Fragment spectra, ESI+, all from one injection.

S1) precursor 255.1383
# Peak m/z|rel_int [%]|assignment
161.0962|100.00|C11H13O+ (loss of C6H6O)
107.0491|34.16|C7H7O+ (loss of C10H12O)
255.1384|12.38|precursor
147.0806|11.48|C10H11O+ (loss of C7H8O)
133.0651|9.43|C9H9O+ (loss of C8H10O)
237.1492|5.42|
109.0647|4.84|C7H9O+ (loss of C10H10O)
162.0997|4.42|
232.9299|4.41|
225.0808|4.24|
Call: Composition C17H19O2+; not identified further. Retention 249 s.
Structure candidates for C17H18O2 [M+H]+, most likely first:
  4-[1-(4-hydroxyphenyl)cyclopentyl]phenol, Oc1ccc(C2(c3ccc(O)cc3)CCCC2)cc1 (14%)
  something else (86%)

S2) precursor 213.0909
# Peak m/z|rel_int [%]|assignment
119.0492|100.00|C8H7O+ (loss of C6H6O)
91.0543|46.53|C7H7+ (loss of C7H6O2)
213.0912|18.33|precursor
195.0803|8.75|C14H11O+ (loss of H2O)
167.0856|7.86|C13H11+ (loss of CH2O2)
107.0490|5.69|C7H7O+ (loss of C7H6O)
177.0704|4.43|C14H9+ (loss of 2 H2O)
95.0493|3.39|
120.0569|2.57|
157.0650|2.13|
Call: Composition C14H13O2+; not identified further. Class: Stilbenes. Retention 216 s.

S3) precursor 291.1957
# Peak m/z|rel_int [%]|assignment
291.1941|100.00|precursor
273.1848|32.32|C18H25O2+ (loss of H2O)
119.0857|17.93|C9H11+ (loss of C9H16O3)
135.0805|17.58|C9H11O+ (loss of C9H16O2)
81.0704|16.16|C6H9+
95.0855|13.56|C7H11+ (loss of C11H16O3)
176.1431|13.35|
107.0860|13.34|C8H11+ (loss of C10H16O3)
131.0855|12.49|C10H11+ (loss of C8H16O3)
161.0964|11.49|C11H13O+ (loss of C7H14O2)
Call: Composition C18H27O3+; not identified further. Retention 248 s.

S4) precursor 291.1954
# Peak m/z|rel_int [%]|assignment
291.1945|100.00|precursor
273.1848|42.04|C18H25O2+ (loss of H2O)
81.0701|19.13|C6H9+
149.0964|18.14|C10H13O+ (loss of C8H14O2)
135.0806|17.58|C9H11O+ (loss of C9H16O2)
107.0491|16.38|C7H7O+ (loss of C11H20O2)
107.0856|12.55|C8H11+ (loss of C10H16O3)
93.0701|12.29|C7H9+ (loss of C11H18O3)
109.0650|12.23|C7H9O+ (loss of C11H18O2)
119.0856|12.01|C9H11+ (loss of C9H16O3)
Call: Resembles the [M+H]+ spectrum of FA 18:4;O (m/z 293.2111); the precursor differs by -H2. So [M+H]+ of C18H26O3. The formula is firmer than the structure. Retention 217 s.

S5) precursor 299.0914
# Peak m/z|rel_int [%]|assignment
253.0862|100.00|C16H13O3+ (loss of CH2O2)
299.0916|52.15|precursor
257.0810|27.37|C15H13O4+ (loss of C2H2O)
225.0913|25.15|C15H13O2+ (loss of C2H2O3)
281.0810|15.09|C17H13O4+ (loss of H2O)
271.0974|8.06|C16H15O4+ (loss of CO)
254.0894|8.06|
235.0762|5.99|C16H11O2+ (loss of CH2O2 + H2O)
207.0810|5.48|C15H11O+ (loss of C2H4O4)
211.0752|5.38|C14H11O2+ (loss of C3H4O3)
Call: Composition C17H15O5+; not identified further. Retention 190 s.

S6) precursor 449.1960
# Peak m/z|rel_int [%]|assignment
133.0649|100.00|C9H9O+
171.0806|30.49|C12H11O+
145.0648|17.09|C10H9O+
107.0492|16.99|C7H7O+
275.1075|11.79|C19H15O2+ (loss of C8H14O4)
239.1081|9.66|
135.1174|6.86|C10H15+
213.9603|6.34|
285.9579|6.06|
58.9135|5.47|
Call: C27H29O6+; most likely C27H28O6 as [M+H]+. No structure assigned. Retention 248 s.

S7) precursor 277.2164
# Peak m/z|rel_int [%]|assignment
277.2170|100.00|precursor
135.1169|53.81|C10H15+ (loss of C8H14O2)
93.0701|50.20|C7H9+ (loss of C11H20O2)
149.1328|43.75|C11H17+ (loss of C7H12O2)
121.1012|42.31|C9H13+ (loss of C9H16O2)
107.0858|41.85|C8H11+ (loss of C10H18O2)
81.0700|28.42|C6H9+ (loss of C12H20O2)
79.0545|24.35|C6H7+ (loss of C12H22O2)
95.0857|23.82|C7H11+ (loss of C11H18O2)
67.0546|17.09|C5H7+
Call: Composition C18H29O2+; not identified further. Class: Fatty Acyls. Retention 225 s.

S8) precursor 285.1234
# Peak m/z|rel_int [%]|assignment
285.1238|100.00|precursor
243.1131|44.78|C14H15N2O2+ (loss of C2H2O)
257.1288|37.57|C15H17N2O2+ (loss of CO)
215.0815|12.59|C12H11N2O2+ (loss of C4H6O)
123.0433|9.49|C7H7O2+ (loss of C9H10N2O)
228.0896|8.49|C13H12N2O2+•
267.1006|6.56|
229.0963|6.26|
212.1069|5.81|C14H14NO+ (loss of C2H3NO2)
73.9783|4.86|
Call: Composition C16H17N2O3+; not identified further. Retention 215 s.
Structure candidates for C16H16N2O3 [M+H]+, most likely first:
  CCCc1cc(=O)[nH]c2c1C(=O)C1=C(NC=CC1C)C2=O (6%)
  CCC1=C(C)C(=O)n2c1cc1c(C)c(C=O)c(C)n1c2=O (4%)
  something else (90%)

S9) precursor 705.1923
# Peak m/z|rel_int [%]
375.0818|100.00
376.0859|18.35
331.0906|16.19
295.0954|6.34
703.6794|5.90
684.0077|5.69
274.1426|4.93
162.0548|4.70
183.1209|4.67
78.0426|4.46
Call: No annotation. Retention 204 s.

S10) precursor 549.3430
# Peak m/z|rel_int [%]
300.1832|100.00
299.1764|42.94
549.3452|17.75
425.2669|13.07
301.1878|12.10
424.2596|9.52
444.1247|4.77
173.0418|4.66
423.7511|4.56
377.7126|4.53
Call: No confident match or formula. Retention 258 s.

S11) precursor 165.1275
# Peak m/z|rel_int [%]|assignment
165.1275|100.00|precursor
147.1168|69.87|C11H15+ (loss of H2O)
121.1013|43.80|C9H13+ (loss of C2H4O)
81.0701|33.03|C6H9+ (loss of C5H8O)
119.0856|29.81|C9H11+ (loss of C2H6O)
105.0701|26.15|C8H9+ (loss of C3H8O)
107.0856|23.02|C8H11+ (loss of C3H6O)
91.0543|17.35|C7H7+ (loss of C4H10O)
93.0701|15.05|C7H9+ (loss of C4H8O)
141.9782|14.09|
Call: Composition C11H17O+; not identified further. Retention 240 s.

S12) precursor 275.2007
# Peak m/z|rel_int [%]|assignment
275.2008|100.00|precursor
147.1168|24.24|C11H15+ (loss of C7H12O2)
133.1013|22.85|C10H13+ (loss of C8H14O2)
119.0857|20.92|C9H11+ (loss of C9H16O2)
105.0701|19.85|C8H9+ (loss of C10H18O2)
145.1014|13.65|C11H13+ (loss of C7H14O2)
91.0544|13.44|C7H7+ (loss of C11H20O2)
107.0854|10.54|C8H11+ (loss of C10H16O2)
161.1326|8.65|C12H17+ (loss of C6H10O2)
159.1168|7.32|C12H15+ (loss of C6H12O2)
Call: Composition C18H27O2+; not identified further. Class: Fatty Acyls. Retention 237 s.

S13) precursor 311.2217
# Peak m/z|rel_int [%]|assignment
125.0962|100.00|C8H13O+ (loss of C10H18O3)
293.2109|24.61|C18H29O3+ (loss of H2O)
81.0701|20.65|C6H9+
275.2013|19.30|C18H27O2+ (loss of 2 H2O)
107.0856|15.06|C8H11+
69.0703|13.10|C5H9+
93.0698|11.28|C7H9+
95.0858|10.51|C7H11+
311.2188|10.09|precursor
79.0543|9.31|C6H7+
Call: Composition C18H31O4+; not identified further. Retention 213 s.

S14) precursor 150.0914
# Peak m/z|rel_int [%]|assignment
150.0915|100.00|precursor
106.0652|34.25|C7H8N+ (loss of C2H4O)
122.0964|10.27|C8H12N+ (loss of CO)
80.0497|7.04|C5H6N+ (loss of C4H6O)
132.0806|3.89|C9H10N+ (loss of H2O)
122.0190|3.80|
93.0699|2.99|C7H9+ (loss of C2H3NO)
83.0493|2.92|C5H7O+ (loss of C4H5N)
107.0858|1.63|C8H11+ (loss of HNCO)
82.0653|1.56|C5H8N+ (loss of C4H4O)
Call: Composition C9H12NO+; not identified further. Retention 191 s.

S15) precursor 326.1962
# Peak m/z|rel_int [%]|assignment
326.1974|100.00|precursor
290.1759|70.31|C17H24NO3+ (loss of 2 H2O)
308.1858|50.44|C17H26NO4+ (loss of H2O)
208.1339|49.29|C12H18NO2+ (loss of C5H10O3)
100.0758|35.77|C5H10NO+
272.1645|29.93|C17H22NO2+ (loss of 3 H2O)
110.0601|24.83|C6H8NO+
173.0963|18.19|C12H13O+ (loss of C5H15NO4)
191.1064|18.16|C12H15O2+ (loss of C5H13NO3)
262.1793|16.36|
Call: Composition C17H28NO5+; not identified further. Retention 205 s.

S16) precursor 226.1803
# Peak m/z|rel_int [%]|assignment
226.1806|100.00|precursor
180.1749|80.96|C12H22N+ (loss of CH2O2)
90.9768|47.51|
163.1480|46.31|C12H19+ (loss of CH5NO2)
83.0857|33.59|C6H11+ (loss of C7H13NO2)
81.0702|32.50|C6H9+ (loss of C7H15NO2)
107.0855|25.12|C8H11+ (loss of C5H13NO2)
97.1015|20.35|C7H13+ (loss of C6H11NO2)
121.1013|20.26|C9H13+ (loss of C4H11NO2)
95.0854|17.49|C7H11+ (loss of C6H13NO2)
Call: Composition C13H24NO2+; not identified further. Retention 259 s.

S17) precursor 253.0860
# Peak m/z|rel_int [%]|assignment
253.0852|100.00|precursor
225.0912|54.69|C15H13O2+ (loss of CO)
207.0804|36.06|C15H11O+ (loss of CH2O2)
235.0750|25.54|C16H11O2+ (loss of H2O)
211.0756|25.12|C14H11O2+ (loss of C2H2O)
131.0491|22.45|C9H7O+ (loss of C7H6O2)
179.0860|17.81|C14H11+ (loss of C2H2O3)
107.0491|14.77|C7H7O+ (loss of C9H6O2)
159.0444|13.75|C10H7O2+ (loss of C6H6O)
210.0674|12.28|C14H10O2+•
Call: Composition C16H13O3+; not identified further. Retention 191 s.

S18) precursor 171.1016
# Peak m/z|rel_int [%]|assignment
55.0548|100.00|C4H7+ (loss of C5H8O3)
97.1013|96.48|C7H13+ (loss of C2H2O3)
83.0858|62.16|C6H11+ (loss of C3H4O3)
107.0856|25.73|C8H11+ (loss of CH2O2 + H2O)
125.0962|18.82|C8H13O+ (loss of CH2O2)
79.0544|18.80|C6H7+ (loss of C3H8O3)
81.0701|16.98|C6H9+ (loss of C3H6O3)
67.0545|14.33|C5H7+ (loss of C4H8O3)
69.0703|14.22|C5H9+ (loss of C4H6O3)
148.9774|13.29|
Call: Composition C9H15O3+; not identified further. Class: Lactones. Retention 192 s.

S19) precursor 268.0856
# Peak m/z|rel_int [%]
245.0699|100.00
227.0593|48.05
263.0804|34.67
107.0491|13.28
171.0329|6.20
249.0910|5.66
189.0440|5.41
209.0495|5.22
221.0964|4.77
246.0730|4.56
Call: No annotation. Retention 194 s.

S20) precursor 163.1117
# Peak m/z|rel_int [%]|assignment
163.1118|100.00|precursor
93.0699|25.93|C7H9+ (loss of C4H6O)
113.9636|22.11|
145.1015|18.23|C11H13+ (loss of H2O)
139.9829|16.70|
121.1012|14.10|C9H13+ (loss of C2H2O)
91.0544|13.68|C7H7+ (loss of C4H8O)
119.0858|12.61|C9H11+ (loss of C2H4O)
79.0546|12.51|C6H7+ (loss of C5H8O)
135.1170|11.51|C10H15+ (loss of CO)
Call: Composition C11H15O+; not identified further. Retention 209 s.

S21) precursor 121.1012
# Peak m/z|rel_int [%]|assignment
93.0700|100.00|C7H9+ (loss of C2H4)
121.1012|77.39|precursor
79.0545|57.96|C6H7+ (loss of C3H6)
67.0546|17.87|C5H7+ (loss of C4H6)
91.0542|9.10|C7H7+ (loss of C2H6)
55.0548|8.13|C4H7+ (loss of C5H6)
105.0701|7.00|C8H9+ (loss of CH4)
97.0077|4.96|
95.0492|4.67|
94.0732|3.96|
Call: Composition C9H13+; not identified further. Retention 221 s.

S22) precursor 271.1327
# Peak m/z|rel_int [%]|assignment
161.0963|100.00|C11H13O+ (loss of C6H6O2)
271.1337|60.40|precursor
147.0806|52.64|C10H11O+ (loss of C7H8O2)
163.0758|33.81|C10H11O2+ (loss of C7H8O)
107.0494|26.05|C7H7O+ (loss of C10H12O2)
123.0437|20.36|C7H7O2+ (loss of C10H12O)
177.0912|19.43|C11H13O2+ (loss of C6H6O)
159.0807|11.72|C11H11O+ (loss of C6H8O2)
162.0992|10.75|
133.0647|10.52|C9H9O+ (loss of C8H10O2)
Call: Composition C17H19O3+; not identified further. Retention 208 s.

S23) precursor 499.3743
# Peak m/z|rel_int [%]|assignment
499.3731|100.00|precursor
293.2111|50.15|C18H29O3+
156.1021|24.05|C8H14NO2+
129.1386|16.17|C7H17N2+
225.1601|13.48|C12H21N2O2+
100.0756|13.33|C5H10NO+
172.0965|11.17|C8H14NO3+
463.3471|11.16|
481.3647|11.01|C27H49N2O5+ (loss of H2O)
243.1700|9.46|C12H23N2O3+
Call: Composition C27H51N2O6+; not identified further. Class: Fatty Acyls. Retention 255 s.

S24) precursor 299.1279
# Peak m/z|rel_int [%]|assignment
133.0647|100.00|C9H9O+ (loss of C9H10O3)
239.0701|86.43|
107.0492|78.12|C7H7O+ (loss of C11H12O3)
281.0834|29.00|
263.1072|23.55|C18H15O2+ (loss of 2 H2O)
253.0861|16.55|
245.0957|9.01|C18H13O+ (loss of 3 H2O)
281.1124|8.37|
159.0802|8.31|C11H11O+ (loss of C7H8O3)
299.1259|7.78|precursor
Call: Formula C18H18O4, ion [M+H]+. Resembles Enterolactone (O=C1OCC(Cc2cccc(O)c2)C1Cc1cccc(O)c1) but not peak for peak; possibly an isomer. (Furanoid lignans). Retention 252 s.

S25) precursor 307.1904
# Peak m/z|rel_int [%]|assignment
135.0806|100.00|C9H11O+ (loss of C9H16O3)
95.0856|19.64|C7H11+
289.1807|17.63|C18H25O3+ (loss of H2O)
307.1892|15.70|precursor
93.0700|15.21|C7H9+
137.0961|14.61|C9H13O+ (loss of C9H14O3)
121.0648|14.27|C8H9O+ (loss of C10H18O3)
121.1013|13.38|C9H13+ (loss of C9H14O4)
107.0855|12.92|C8H11+
119.0854|10.59|C9H11+ (loss of C9H16O4)
Call: Composition C18H27O4+; not identified further. Retention 248 s.

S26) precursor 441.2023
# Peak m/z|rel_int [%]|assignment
177.0547|100.00|C10H9O3+ feruloyl acylium
265.1545|20.80|C14H21N2O3+ (piece *NCCCCNC(=O)C=Cc1ccc(O)c(OC)c1)
145.0285|15.86|C9H5O2+
178.0581|4.81|
187.2152|3.98|
153.1314|3.85|
180.8368|3.64|
182.2190|3.63|
63.0315|3.49|
Call: C24H28N2O6, seen as [M+H]+; assigned to Diferuloyl putrescine, COc1cc(C=CC(=O)NCCCCNC(=O)C=Cc2ccc(O)c(OC)c2)ccc1O. Retention 220 s.
Structure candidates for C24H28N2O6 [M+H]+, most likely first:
  Diferuloyl putrescine, COc1cc(C=CC(=O)NCCCCNC(=O)C=Cc2ccc(O)c(OC)c2)ccc1O (93%)
  something else (7%)

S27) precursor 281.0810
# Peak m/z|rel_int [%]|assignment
253.0862|100.00|C16H13O3+ (loss of CO)
263.0702|44.26|C17H11O3+ (loss of H2O)
219.0807|31.25|C16H11O+ (loss of CH2O3)
237.0910|30.64|C16H13O2+ (loss of CO2)
235.0754|25.10|C16H11O2+ (loss of CH2O2)
159.0441|16.44|C10H7O2+ (loss of C7H6O2)
131.0493|16.11|C9H7O+ (loss of C8H6O3)
107.0492|14.18|C7H7O+ (loss of C10H6O3)
281.0805|13.23|precursor
225.0916|11.68|C15H13O2+ (loss of C2O2)
Call: Composition C17H13O4+; not identified further. Retention 190 s.

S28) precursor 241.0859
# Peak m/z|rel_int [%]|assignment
241.0865|100.00|precursor
147.0441|82.96|C9H7O2+ (loss of C6H6O)
199.0755|57.81|C13H11O2+ (loss of C2H2O)
119.0493|32.32|C8H7O+ (loss of C7H6O2)
213.0914|30.59|C14H13O2+ (loss of CO)
195.0804|11.02|C14H11O+ (loss of CH2O2)
107.0492|5.35|C7H7O+ (loss of C8H6O2)
167.0856|4.16|C13H11+ (loss of C2H2O3)
200.0793|3.98|
185.0487|3.70|
Call: C15H13O3+; most likely C15H12O3 as [M+H]+. No structure assigned. Retention 217 s.
Structure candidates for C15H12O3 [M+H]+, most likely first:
  2,3-bis(4-hydroxyphenyl)prop-2-enal, O=CC(=Cc1ccc(O)cc1)c1ccc(O)cc1 (6%)
  3,3-bis(4-hydroxyphenyl)prop-2-enal, O=CC=C(c1ccc(O)cc1)c1ccc(O)cc1 (3%)
  3-(4-hydroxyphenyl)-1H-isochromen-7-ol, Oc1ccc(C2=Cc3ccc(O)cc3CO2)cc1 (3%)
  something else (88%)

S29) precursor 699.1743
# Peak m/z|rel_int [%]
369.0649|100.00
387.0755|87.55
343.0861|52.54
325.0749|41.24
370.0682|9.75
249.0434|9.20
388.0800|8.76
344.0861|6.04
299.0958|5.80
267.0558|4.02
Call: No annotation. Retention 203 s.

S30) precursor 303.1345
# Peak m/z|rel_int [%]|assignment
257.1287|100.00|C15H17N2O2+ (loss of CH2O2)
229.1337|19.85|C14H17N2O+ (loss of C2H2O3)
285.1237|11.47|C16H17N2O3+ (loss of H2O)
303.1340|10.50|precursor
258.1350|6.67|
259.1440|3.33|
212.1061|2.55|
138.0912|2.39|
258.1115|2.37|
243.1130|2.26|
Call: C16H19N2O4+; most likely C16H18N2O4 as [M+H]+. No structure assigned. Retention 213 s.
Structure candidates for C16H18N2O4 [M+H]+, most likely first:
  C=CC1=C(C)C(=CC2=C(C)C(CCC(=O)O)C(=O)N2)NC1=O (10%)
  CCC1=C(C)C(=O)NC1=CC1=NC(=O)C(CCC(=O)O)=C1C (in silico) (7%)
  something else (83%)

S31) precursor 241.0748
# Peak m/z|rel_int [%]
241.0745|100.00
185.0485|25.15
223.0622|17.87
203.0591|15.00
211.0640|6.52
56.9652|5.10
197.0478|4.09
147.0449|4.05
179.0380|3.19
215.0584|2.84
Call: Not annotated. Retention 221 s.

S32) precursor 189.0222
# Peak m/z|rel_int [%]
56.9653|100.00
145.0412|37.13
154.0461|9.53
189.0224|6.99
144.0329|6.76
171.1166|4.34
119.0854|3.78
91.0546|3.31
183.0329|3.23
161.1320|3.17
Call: Unassigned. Retention 216 s.

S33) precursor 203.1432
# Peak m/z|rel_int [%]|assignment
203.1433|100.00|precursor
185.1332|19.03|C14H17+ (loss of H2O)
119.0856|18.30|C9H11+ (loss of C5H8O)
175.1483|17.72|C13H19+ (loss of CO)
143.0856|10.93|C11H11+ (loss of C3H8O)
81.0699|9.56|C6H9+ (loss of C8H10O)
154.0749|8.69|
93.0700|7.10|C7H9+ (loss of C7H10O)
157.9959|6.74|
141.0876|6.64|
Call: Composition C14H19O+; not identified further. Retention 230 s.
Structure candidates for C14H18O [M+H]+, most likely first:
  O=CC1=C2CCCCC2=CC12CCCC2 (10%)
  CC=C=C1CCCC2=CC(=O)CCC12C (5%)
  something else (85%)

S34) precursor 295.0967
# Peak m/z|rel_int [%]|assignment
295.0960|100.00|precursor
267.1016|50.29|C17H15O3+ (loss of CO)
249.0912|27.69|C17H13O2+ (loss of CH2O2)
268.1050|26.07|
221.0961|15.28|C16H13O+ (loss of C2H2O3)
250.0940|15.14|
107.0493|9.94|C7H7O+ (loss of C11H8O3)
225.0916|8.68|C15H13O2+ (loss of C3H2O2)
277.0858|7.01|C18H13O3+ (loss of H2O)
253.0856|6.73|C16H13O3+ (loss of C2H2O)
Call: Composition C18H15O4+; not identified further. Retention 208 s.

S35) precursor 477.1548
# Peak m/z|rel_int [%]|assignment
423.1232|100.00|C27H19O5+ (loss of 3 H2O)
424.1277|16.64|
459.1436|13.98|C27H23O7+ (loss of H2O)
441.1346|11.54|C27H21O6+ (loss of 2 H2O)
395.1283|10.77|C26H19O4+ (loss of CH6O4)
413.1385|9.83|C26H21O5+ (loss of CH2O2 + H2O)
381.1099|5.26|
251.0695|4.69|
353.1158|4.33|
367.1324|3.92|
Call: C27H25O8+; most likely C27H24O8 as [M+H]+. No structure assigned. Retention 213 s.

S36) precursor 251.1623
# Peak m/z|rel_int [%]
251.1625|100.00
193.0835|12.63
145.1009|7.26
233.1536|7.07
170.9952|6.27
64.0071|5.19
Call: Not annotated. Retention 244 s.

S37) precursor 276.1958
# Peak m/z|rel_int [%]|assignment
276.1961|100.00|precursor
176.1434|42.09|C12H18N+ (loss of C5H8O2)
101.0597|9.17|C5H9O2+ (loss of C12H17N)
55.0548|7.67|C4H7+
83.0492|2.78|C5H7O+ (loss of C12H19NO)
177.1468|2.49|
59.0496|1.37|
118.0652|1.30|
Call: Composition C17H26NO2+; not identified further. Retention 212 s.

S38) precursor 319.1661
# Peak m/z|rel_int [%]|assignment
166.0865|100.00|C9H12NO2+ (loss of C8H11NO2)
148.0757|71.14|C9H10NO+ (loss of C8H13NO3)
194.0816|36.45|C10H12NO3+ (loss of C7H11NO)
273.1593|18.85|C16H21N2O2+ (loss of CH2O2)
301.1540|9.17|C17H21N2O3+ (loss of H2O)
231.1490|8.83|C14H19N2O+ (loss of C3H4O3)
124.0756|6.36|C7H10NO+ (loss of C10H13NO3)
274.1628|6.15|
278.9203|6.10|
247.0368|5.78|
Call: C17H23N2O4+; most likely C17H22N2O4 as [M+H]+. No structure assigned. Retention 210 s.

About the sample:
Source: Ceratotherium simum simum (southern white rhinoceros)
MS platform: Q Exactive
Study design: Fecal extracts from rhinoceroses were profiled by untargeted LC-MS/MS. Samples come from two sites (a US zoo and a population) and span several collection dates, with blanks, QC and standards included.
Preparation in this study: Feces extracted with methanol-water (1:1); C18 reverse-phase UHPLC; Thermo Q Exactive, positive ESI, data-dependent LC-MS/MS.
Sample metadata: extract: methanol-water (1:1); material: feces; setting: zoo; sex: female; method: C18 reverse phase, positive ESI, Q Exactive; latitude and longitude as deposited: 32.88 N, 117.23 W; health: healthy
Dataset: SD Zoo - Rhino fecal samples 2019
Keywords: Rhino, fecal
Repository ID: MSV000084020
